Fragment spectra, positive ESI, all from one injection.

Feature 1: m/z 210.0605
abundant | 129.0545 69.0334 [C4H5O+] 83.0490 [C5H7O+] 95.0490 111.0440 147.0651 129.0181 [C5H5O4+ loss of CH7NO3]
less abundant | 157.0494 87.0440 68.9970 [C3HO2+] 85.0283 [C4H5O2+] 193.0705 139.0389 97.0284 [C5H5O2+] 67.0541 [C5H7+] 139.0025 157.0130 [C6H5O5+ loss of 2 H2O + NH3] 93.0333 65.0385 111.0076 [C5H3O3+ loss of CH9NO4] 87.0075 [C3H3O3+] 105.0446 147.0286 [C5H7O5+ loss of CH5NO2] 55.0543
low abundance | 57.0337 121.0284 175.0239 [C6H7O6+ loss of H2O + NH3] 99.0442 55.0181 101.0598 [C5H9O2+] 55.9346 175.0604 77.0385 71.0492 61.0285 115.0391
What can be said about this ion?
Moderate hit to Citric acid, O=C(O)CC(O)(CC(=O)O)C(=O)O; C6H8O7 as [M+NH4]+. The formula is firmer than the structure. (Organic acids and derivatives / Carboxylic acids and derivatives). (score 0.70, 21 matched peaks). Retention time: 0.6 min. Collision energy 60.

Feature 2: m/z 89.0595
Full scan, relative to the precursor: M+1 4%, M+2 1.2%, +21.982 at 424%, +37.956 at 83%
abundant | 71.0491 [C4H7O+ loss of H2O] 89.0596 [C4H9O2+ precursor]
less abundant | 71.0127 57.0336 [C3H5O+ loss of CH4O] 59.0492 [C3H7O+ loss of CH2O] 53.0387 [C4H5+ loss of 2 H2O] 53.0024 72.0808 72.0443
low abundance | 61.0395 55.0180 55.0544 63.9516
Identity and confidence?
Likely formula C4H8O2 ([M+H]+, ion C4H9O2+). Estimated probability 1.00. Retention time: 0.6 min. Collision energy 60.
Chance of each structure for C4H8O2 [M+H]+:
- isobutanoate, CC(C)C(=O)O, p=35%
- 2-hydroxy-2-methylpropanal, CC(C)(O)C=O, p=6%
- 1-Hydroxybutan-2-one, CCC(=O)CO, p=5%
- but-2-ene-1,4-diol, OCC=CCO, p=4%
- 1,4-Dioxane, C1COCCO1, p=3%
- not listed, p=47%

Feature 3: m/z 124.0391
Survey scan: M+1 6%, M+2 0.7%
abundant | 124.0393 [C6H6NO2+ precursor]
less abundant | 80.0494 [C5H6N+ loss of CO2] 96.0443 [C5H6NO+ loss of CO]
low abundance | 78.0338 [C5H4N+ loss of CH2O2] 81.0528 79.0415 112.0396 53.0388 [C4H5+ loss of C2HNO2]
Identity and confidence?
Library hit: nicotinic acid; C6H5NO2; [M+H]+; O=C(O)c1cccnc1. Could also be Isonicotinic acid (O=C(O)c1ccncc1). Belongs to Organoheterocyclic compounds / Pyridines and derivatives. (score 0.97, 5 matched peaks). Retention time: 0.6 min. Collision energy 60.

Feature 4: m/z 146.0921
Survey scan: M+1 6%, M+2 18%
abundant | 86.0599 [C4H8NO+ loss of CH4N2O] 87.0439 [C4H7O2+ loss of CH5N3] 146.0925 [C5H12N3O2+ precursor]
less abundant | 69.0334 [C4H5O+ loss of CH7N3O] 60.0556 104.0705 [C4H10NO2+ loss of CH2N2] 57.0335 [C3H5O+ loss of C2H7N3O] 128.0816 [C5H10N3O+ loss of H2O] 111.0552 [C5H7N2O+ loss of H2O + NH3]
low abundance | 72.9370 100.0755 56.0496 [C3H6N+ loss of C2H6N2O2] 113.9635 68.9970 [C3HO2+ loss of C2H11N3] 83.0490 68.0495 [C4H6N+ loss of CH6N2O2] 90.9476 116.0708 83.0602 [C4H7N2+ loss of CH5NO2] 82.0652 100.0391 129.0655 56.9424 118.9674 74.0236 111.0437 55.0544 70.0368 131.9742 118.0649 85.0284 86.0319 70.0652
Which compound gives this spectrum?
Likely formula C5H11N3O2 ([M+H]+, ion C5H12N3O2+). Class: Carboxylic acids and derivatives. Estimated probability 0.97. Retention time: 0.6 min. Collision energy 60.
Chance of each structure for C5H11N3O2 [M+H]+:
- 4-(hydrazinylmethylideneamino)butanoic acid, NN=CNCCCC(=O)O, p=45%
- 4-guanidinobutanoic acid, NC(N)=NCCCC(=O)O, p=29%
- not listed, p=26%

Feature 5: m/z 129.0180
abundant | 69.0334 83.0490 68.9970 [C3HO2+ loss of C2H4O2] 57.0336 [C3H5O+ loss of C2O3] 85.0283 [C4H5O2+ loss of CO2]
less abundant | 55.0543 73.0283 [C3H5O2+ loss of C2O2] 111.0439
low abundance | 129.0182 [C5H5O4+ precursor] 65.0385 83.0127 [C4H3O2+ loss of CH2O2] 59.0491 84.0444 101.0596 55.0179 [C3H3O+ loss of C2H2O3] 99.0442 87.0076 71.0490 53.0387 67.0541 73.0647 84.0807
Best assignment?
Composition C5H5O4+; not identified further. Possibly formed in the source. Estimated probability 1.00. Retention time: 0.6 min. Collision energy 60.

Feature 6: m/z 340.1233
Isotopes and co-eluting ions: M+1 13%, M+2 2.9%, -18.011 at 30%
abundant | 85.0283 [C4H5O2+] 71.0127 [C3H3O2+] 83.0490 [C5H7O+] 171.0652 [C8H11O4+]
less abundant | 157.0494 [C7H9O4+] 111.0440 [C6H7O2+] 69.0334 [C4H5O+] 117.0181 [C4H5O4+] 57.0339 [C3H5O+] 55.0546 [C4H7+] 95.0494 [C6H7O+] 113.0239 [C5H5O3+] 97.0653 [C6H9O+]
low abundance | 67.0545 [C5H7+] 99.0440 [C5H7O2+] 71.0492 [C4H7O+] 143.0711 [C7H11O3+] 55.0181 [C3H3O+] 79.0543 [C6H7+] 129.0548 [C6H9O3+] 84.0446 81.0336 [C5H5O+] 175.0612 125.0602 [C7H9O2+] 97.0287 [C5H5O2+] 127.0391 [C6H7O3+] 123.0443 [C7H7O2+] 72.0811 141.0181 [C6H5O4+] 147.0439 [C9H7O2+] 113.0599 [C6H9O2+] 103.0542 [C8H7+] 87.0443 107.0493 242.9928 61.0285
Identity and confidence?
Ion formula probably C12H22NO10+. Estimated probability 0.76. Retention time: 0.6 min. Collision energy 60.

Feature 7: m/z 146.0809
abundant | 86.0599 [C4H8NO+ loss of C2H4O2] 87.0439 [C4H7O2+ loss of C2H5NO] 146.0810 [C6H12NO3+ precursor]
less abundant | 69.0334 [C4H5O+ loss of C2H7NO2] 60.0556 104.0704 [C4H10NO2+ loss of C2H2O] 57.0335 [C3H5O+ loss of C3H7NO2] 128.0817
low abundance | 111.0551 72.9370 113.9637 100.0755 [C5H10NO+ loss of CH2O2] 56.0496 [C3H6N+ loss of C3H6O3] 68.0493 [C4H6N+ loss of C2H6O3] 82.0649 [C5H8N+ loss of CH2O2 + H2O] 116.0703 [C5H10NO2+ loss of CH2O] 90.9475 83.0601 129.0658 100.0392 68.9970 83.0490 56.9423 118.9673 70.0368 100.0473 55.9346 85.0283 70.0651 86.0316
What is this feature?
Composition C6H12NO3+; not identified further. Class: Carboxylic acids and derivatives. Estimated probability 1.00. Retention time: 0.6 min. Collision energy 60.

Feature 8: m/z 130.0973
abundant | 84.0443 [C4H6NO+ loss of CH6N2]
less abundant | 84.0807 70.0650 [C4H8N+ loss of CH4N2O]
low abundance | 56.0496 [C3H6N+ loss of C2H6N2O]
Best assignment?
Composition C5H12N3O+; not identified further. Estimated probability 0.98. Retention time: 0.6 min. Collision energy 60.
Chance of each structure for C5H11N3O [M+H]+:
- 4-guanidinobutanal, N=C(N)NCCCC=O, p=24%
- 2-hydroxypyrrolidine-1-carboximidamide, N=C(N)N1CCCC1O, p=4%
- not listed, p=72%

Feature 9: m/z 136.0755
abundant | 91.0541 [C7H7+ loss of CH3NO] 119.0352
less abundant | 119.0486 [C8H7O+ loss of NH3] 94.0399 107.0490 [C7H7O+ loss of CH3N] 92.0242 109.0105
low abundance | 65.0385 [C5H5+ loss of C3H5NO] 67.0289 109.0507 55.9345 109.0645 72.9371
Annotation?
Composition C8H10NO+; not identified further. Possibly formed in the source. Estimated probability 0.98. Retention time: 0.6 min. Collision energy 60.

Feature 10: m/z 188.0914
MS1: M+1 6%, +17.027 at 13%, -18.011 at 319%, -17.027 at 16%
abundant | 142.0862 [C7H12NO2+ loss of CH2O2]
less abundant | 114.0913 [C6H12NO+ loss of C2H2O3] 188.0916 [C8H14NO4+ precursor] 96.0807 [C6H10N+ loss of C2H4O4] 84.0807 [C5H10N+]
low abundance | 56.0497 [C3H6N+] 146.0810 [C6H12NO3+ loss of C2H2O] 110.0600 [C6H8NO+ loss of C2H6O3] 114.0549 [C5H8NO2+ loss of C3H6O2] 68.0494 [C4H6N+] 83.0490 [C5H7O+] 82.0651 [C5H8N+] 55.0543 [C4H7+] 100.0755 [C5H10NO+ loss of C3H4O3] 101.0598 [C5H9O2+ loss of C3H5NO2] 67.0542 [C5H7+] 60.0445 55.9346 70.0652 142.0499 79.0540 86.0600 57.0336 128.0705 170.0805 125.0593 83.0731 69.0698 85.0648 124.0758 140.0705
Best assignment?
Likely formula C8H13NO4 ([M+H]+, ion C8H14NO4+). Class: Carboxylic acids and derivatives. Estimated probability 0.82. Retention time: 0.6 min. Collision energy 60.

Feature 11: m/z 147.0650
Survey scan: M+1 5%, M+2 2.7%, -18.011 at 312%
abundant | 68.9970 [C3HO2+ loss of C3H10O2] 69.0334 [C4H5O+ loss of C2H6O3] 83.0490 [C5H7O+ loss of CH2O2 + H2O]
less abundant | 111.0439 [C6H7O2+ loss of 2 H2O] 87.0076 [C3H3O3+ loss of C3H8O] 129.0181 91.0541 55.0543 [C4H7+ loss of C2H4O4] 119.0490 85.0283 [C4H5O2+ loss of C2H6O2] 57.0336 [C3H5O+ loss of C3H6O3] 99.0439 [C5H7O2+ loss of CH4O2] 65.0384 [C5H5+ loss of CH6O4] 129.0544 [C6H9O3+ loss of H2O] 101.0597 [C5H9O2+ loss of CH2O2]
low abundance | 84.0442 67.0541 [C5H7+ loss of CH4O4] 71.0490 [C4H7O+ loss of C2H4O3] 53.0024 [C3HO+ loss of C3H10O3] 59.0492 [C3H7O+ loss of C3H4O3] 87.0438 [C4H7O2+ loss of C2H4O2] 73.0284 [C3H5O2+ loss of C3H6O2] 61.0284 55.0180 55.9346 84.0807 147.0652 [C6H11O4+ precursor] 53.0388 103.0542
What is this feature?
Composition C6H11O4+; not identified further. Possibly formed in the source. Estimated probability 1.00. Retention time: 0.6 min. Collision energy 60.

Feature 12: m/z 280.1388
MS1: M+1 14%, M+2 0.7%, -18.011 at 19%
abundant | 72.0807 [C4H10N+] 262.1283 [C11H20NO6+ loss of H2O] 216.1229 [C10H18NO4+ loss of CH2O2 + H2O] 244.1178 [C11H18NO5+ loss of 2 H2O] 84.0807 [C5H10N+]
less abundant | 118.0862 [C5H12NO2+] 198.1124 [C10H16NO3+ loss of CH6O4] 87.0314 97.0283 [C5H5O2+] 130.0863 [C6H12NO2+] 112.0392 55.0543 [C4H7+] 69.0333 85.0282 [C4H5O2+] 234.1336 [C10H20NO5+ loss of CH2O2] 127.0390 114.0913 [C6H12NO+] 102.0912 [C5H12NO+] 59.0366 55.9345 143.0580 161.0686 56.0496
low abundance | 57.0338 86.0965 [C5H12N+] 82.0654 196.0979 84.0446 81.0337 126.0918 73.0286 150.0917 [C9H12NO+] 58.0291 96.0811 154.0867 [C8H12NO2+] 70.0288
Annotation?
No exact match. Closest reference: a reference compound, CC(C)(C)C(N)C(=O)OCC(=O)C(O)C(O)C(O)CO ([M+H]+ 294.1547), shifted by -14.0157 (-CH2). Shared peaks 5, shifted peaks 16. So [M+H]+ of C11H21NO7. The link is tentative. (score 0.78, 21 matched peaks). Retention time: 0.7 min. Collision energy 60.

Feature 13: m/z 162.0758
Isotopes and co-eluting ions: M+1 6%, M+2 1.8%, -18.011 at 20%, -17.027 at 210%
abundant | 74.0599 [C3H8NO+ loss of C3H4O3] 116.9718 117.9796 120.0654 [C4H10NO3+ loss of C2H2O]
less abundant | 58.9427 102.0549 [C4H8NO2+ loss of C2H4O2] 57.9348 84.0443 [C4H6NO+ loss of C2H6O3] 56.0495 [C3H6N+] 116.0705 [C5H10NO2+ loss of CH2O2] 53.9392 70.0651 [C4H8N+ loss of C2H4O4] 103.0387 [C4H7O3+ loss of C2H5NO] 75.9451 130.0494 [C5H8NO3+ loss of CH4O]
low abundance | 85.0283 [C4H5O2+ loss of C2H7NO2] 144.0657 [C6H10NO3+ loss of H2O] 98.0602 [C5H8NO+ loss of CH2O2 + H2O] 84.9596 93.9559 57.0336 [C3H5O+] 126.0549 [C6H8NO2+ loss of 2 H2O] 102.9562 88.0392 [C3H6NO2+ loss of C3H6O2] 58.0653 [C3H8N+] 162.0765 [C6H12NO4+ precursor] 117.9551 70.9419 89.9602 103.9394 88.9522 98.9611 74.0236 54.9470 73.0284 60.0445
What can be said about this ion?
Likely formula C6H11NO4 ([M+H]+, ion C6H12NO4+). Class: Carboxylic acids and derivatives. Estimated probability 0.99. Retention time: 0.7 min. Collision energy 60.
Chance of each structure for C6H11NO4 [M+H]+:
- N-acetyl-threonine, CC(=O)NC(C(=O)O)C(C)O, p=21%
- not listed, p=79%

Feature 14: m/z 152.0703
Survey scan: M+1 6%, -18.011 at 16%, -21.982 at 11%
abundant | 134.0599 [C8H8NO+ loss of H2O]
less abundant | 152.0707 [C8H10NO2+ precursor] 58.0652 79.0541 [C6H7+ loss of C2H3NO2] 95.0489 [C6H7O+ loss of C2H3NO] 59.0729 105.0446 106.0650 [C7H8N+ loss of CH2O2]
low abundance | 124.0757 [C7H10NO+ loss of CO] 81.0572 80.0492 [C5H6N+ loss of C3H4O2] 135.0300 94.0650 [C6H8N+ loss of C2H2O2] 77.0383 [C6H5+ loss of C2H5NO2] 65.0385 [C5H5+ loss of C3H5NO2] 96.0806 [C6H10N+ loss of C2O2] 110.0350 84.9595 96.0524 123.0678
Identity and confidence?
Composition C8H10NO2+; not identified further. Estimated probability 1.00. Retention time: 0.7 min. Collision energy 60.

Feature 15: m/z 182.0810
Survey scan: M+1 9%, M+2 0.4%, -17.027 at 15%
abundant | 91.0541 [C7H7+ benzyl/tropylium] 136.0755 [C8H10NO+ tyrosine immonium] 119.0490 [C8H7O+ loss of CH5NO2] 123.0439 [C7H7O2+ loss of C2H5NO]
less abundant | 95.0490 [C6H7O+ (*c1ccc(O)cc1)] 165.0544 [C9H9O3+ loss of NH3] 55.9345 147.0439 [C9H7O2+ loss of H2O + NH3]
low abundance | 107.0490 [C7H7O+ hydroxybenzyl] 105.0446 77.0384 [C6H5+ phenyl] 65.0384 [C5H5+] 119.9503 149.9609 72.9370 105.9346 91.9553 118.9425 90.9474 118.0649 [C8H8N+ loss of CH2O2 + H2O] 109.0648 [C7H9O+ (*Cc1ccc(O)cc1)] 56.9423 182.0809 [C9H12NO3+ precursor]
What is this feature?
[M+H]+ of Tyrosine (C9H11NO3); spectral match. NC(Cc1ccc(O)cc1)C(=O)O. (Carboxylic acids and derivatives). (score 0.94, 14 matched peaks). Retention time: 0.7 min. Collision energy 60.

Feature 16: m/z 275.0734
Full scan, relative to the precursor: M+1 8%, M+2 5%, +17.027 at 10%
abundant | 275.0730 [C9H16NaO8+ precursor] 113.0207 [C3H6NaO3+] 185.0422 [C6H10NaO5+ loss of C3H6O3] 84.0444
less abundant | 156.9813 97.0283 [C5H5O2+] 130.0498 85.0284 [C4H5O2+] 98.0314 85.0477 55.9346 69.0334 [C4H5O+] 200.8463
Annotation?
Likely formula C9H16O8 ([M+Na]+, ion C9H16NaO8+). Estimated probability 0.99. Retention time: 0.7 min. Collision energy 60.

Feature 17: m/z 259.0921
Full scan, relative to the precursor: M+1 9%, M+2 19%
abundant | 84.0443 [C4H6NO+] 130.0498 [C5H8NO3+]
low abundance | 56.0496 [C3H6N+] 100.0213 146.0266 84.0806
Identity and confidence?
Composition C10H15N2O6+; not identified further. Class: Carboxylic acids and derivatives. Estimated probability 1.00. Retention time: 0.7 min. Collision energy 60.

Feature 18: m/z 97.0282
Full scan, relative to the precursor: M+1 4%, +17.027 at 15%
abundant | 97.0283 [C5H5O2+ precursor]
less abundant | 69.0334 [C4H5O+ loss of CO]
low abundance | 71.0126 [C3H3O2+ loss of C2H2] 53.0023 [C3HO+ loss of C2H4O] 79.0542 78.9968 67.0542 55.0180 [C3H3O+ loss of C2H2O] 69.0699 70.0289 95.0490 51.0231 60.9864
Identity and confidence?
Composition C5H5O2+; not identified further. Estimated probability 1.00. Retention time: 0.7 min. Collision energy 60.

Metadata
Instrument: Thermo Q Exactive Orbitrap
Method: positive mode
Run type: pooled QC
Sample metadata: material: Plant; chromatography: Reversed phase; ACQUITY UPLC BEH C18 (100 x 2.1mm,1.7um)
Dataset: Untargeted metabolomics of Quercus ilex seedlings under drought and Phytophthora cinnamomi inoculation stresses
